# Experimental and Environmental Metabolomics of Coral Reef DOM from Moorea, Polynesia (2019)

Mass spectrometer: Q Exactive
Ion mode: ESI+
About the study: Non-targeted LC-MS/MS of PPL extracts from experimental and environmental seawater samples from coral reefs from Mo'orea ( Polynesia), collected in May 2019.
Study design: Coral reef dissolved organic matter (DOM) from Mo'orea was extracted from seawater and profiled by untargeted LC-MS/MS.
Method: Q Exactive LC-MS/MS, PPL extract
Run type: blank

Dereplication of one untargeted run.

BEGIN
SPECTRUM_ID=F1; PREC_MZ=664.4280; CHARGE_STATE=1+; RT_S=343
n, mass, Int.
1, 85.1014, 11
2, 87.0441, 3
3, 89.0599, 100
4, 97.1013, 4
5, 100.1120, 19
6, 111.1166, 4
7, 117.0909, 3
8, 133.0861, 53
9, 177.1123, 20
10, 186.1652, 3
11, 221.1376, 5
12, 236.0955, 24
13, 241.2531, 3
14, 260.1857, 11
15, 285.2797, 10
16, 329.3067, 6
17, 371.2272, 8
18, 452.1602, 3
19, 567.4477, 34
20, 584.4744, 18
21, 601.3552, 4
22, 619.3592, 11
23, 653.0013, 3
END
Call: The ion is C30H66NO12S+. Class: Organic sulfuric acids and derivatives.
Peak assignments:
85.1014 = C6H13+
89.0599 = C4H9O2+
177.1123 = C8H17O4+
221.1376 = C10H21O5+
236.0955 = C9H18NO4S+
260.1857 = C13H26NO4+
285.2797 = C18H37O2+
371.2272 = C16H35O9+
567.4477 = C30H63O9+ loss of H3NO3S

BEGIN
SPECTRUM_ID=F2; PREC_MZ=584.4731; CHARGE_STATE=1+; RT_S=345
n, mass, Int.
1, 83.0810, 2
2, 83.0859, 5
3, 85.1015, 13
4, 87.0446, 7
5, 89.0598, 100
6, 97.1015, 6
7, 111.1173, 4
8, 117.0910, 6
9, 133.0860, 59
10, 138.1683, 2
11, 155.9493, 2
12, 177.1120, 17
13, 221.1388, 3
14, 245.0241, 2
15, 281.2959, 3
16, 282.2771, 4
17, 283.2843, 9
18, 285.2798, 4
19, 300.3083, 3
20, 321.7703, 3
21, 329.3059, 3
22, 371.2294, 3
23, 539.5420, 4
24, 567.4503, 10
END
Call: The ion is C30H66NO9+. Class: Organooxygen compounds. Possibly an in-source product of F1.
Peak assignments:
83.0859 = C6H11+
85.1015 = C6H13+
87.0446 = C4H7O2+
89.0598 = C4H9O2+
97.1015 = C7H13+
117.0910 = C6H13O2+
177.1120 = C8H17O4+
285.2798 = C18H37O2+

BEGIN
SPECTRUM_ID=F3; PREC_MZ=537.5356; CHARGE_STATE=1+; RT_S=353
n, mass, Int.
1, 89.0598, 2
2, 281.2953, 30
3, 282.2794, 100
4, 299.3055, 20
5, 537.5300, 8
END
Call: The ion is C34H69N2O2+. Class: Fatty Acyls.
Peak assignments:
281.2953 = C18H37N2+
282.2794 = C18H36NO+
299.3055 = C18H39N2O+
537.5300 = C34H69N2O2+ (precursor)

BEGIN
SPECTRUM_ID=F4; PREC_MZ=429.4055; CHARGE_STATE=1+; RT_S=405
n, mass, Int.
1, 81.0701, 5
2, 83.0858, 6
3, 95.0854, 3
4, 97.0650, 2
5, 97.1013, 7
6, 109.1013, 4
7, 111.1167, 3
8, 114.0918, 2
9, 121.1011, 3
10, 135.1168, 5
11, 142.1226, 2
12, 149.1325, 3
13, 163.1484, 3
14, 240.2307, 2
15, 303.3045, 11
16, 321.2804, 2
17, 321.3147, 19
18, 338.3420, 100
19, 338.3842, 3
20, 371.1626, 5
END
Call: The ion is C25H53N2O3+.
Peak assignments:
81.0701 = C6H9+
83.0858 = C6H11+
97.1013 = C7H13+
135.1168 = C10H15+
303.3045 = C22H39+
321.3147 = C22H41O+
338.3420 = C22H44NO+ loss of C3H9NO2

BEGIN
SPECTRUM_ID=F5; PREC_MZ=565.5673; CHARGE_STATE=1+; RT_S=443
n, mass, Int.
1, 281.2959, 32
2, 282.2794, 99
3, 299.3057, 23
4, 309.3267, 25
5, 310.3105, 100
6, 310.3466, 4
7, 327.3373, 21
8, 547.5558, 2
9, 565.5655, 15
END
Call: The ion is C36H73N2O2+. Class: Fatty Acyls.
Peak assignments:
281.2959 = C18H37N2+
282.2794 = C18H36NO+
299.3057 = C18H39N2O+
309.3267 = C20H41N2+
310.3105 = C20H40NO+
327.3373 = C20H43N2O+
565.5655 = C36H73N2O2+ (precursor)
